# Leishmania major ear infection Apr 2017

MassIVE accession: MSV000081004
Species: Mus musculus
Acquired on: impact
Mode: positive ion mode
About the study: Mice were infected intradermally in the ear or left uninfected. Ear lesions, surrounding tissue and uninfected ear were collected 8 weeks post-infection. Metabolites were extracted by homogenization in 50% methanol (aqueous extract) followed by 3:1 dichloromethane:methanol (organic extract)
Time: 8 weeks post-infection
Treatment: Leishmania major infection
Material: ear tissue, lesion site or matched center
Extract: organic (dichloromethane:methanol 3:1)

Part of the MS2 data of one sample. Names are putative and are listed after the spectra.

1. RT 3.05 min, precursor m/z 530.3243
{79.0613, 60}
{81.0769, 52}
{91.0607, 52}
{93.0764, 47}
{95.0917, 26}
{104.1134, 18}
{105.0762, 29}
{119.0910, 19}
{389.3066, 100} C25H41O3+ loss of C2H8NO4P
{390.3092, 29}
2. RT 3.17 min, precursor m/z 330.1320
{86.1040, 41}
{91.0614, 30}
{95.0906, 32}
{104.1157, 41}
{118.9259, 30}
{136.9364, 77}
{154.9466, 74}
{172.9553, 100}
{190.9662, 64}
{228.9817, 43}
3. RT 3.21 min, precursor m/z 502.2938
{79.0620, 76}
{81.0778, 100}
{86.1021, 81}
{91.0609, 78}
{95.0928, 85}
{104.1132, 99}
{172.9556, 70}
{190.9673, 70}
{361.2762, 65} C23H37O3+ loss of C2H8NO4P
{461.2647, 91} C23H42O7P+ loss of C2H3N

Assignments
1 (530.3243): Formula only (level 4): ion C27H49NO7P+; adduct uncertain.
2 (330.1320): No confident match or formula.
3 (502.2938): The ion is best explained as C25H45NO7P+.
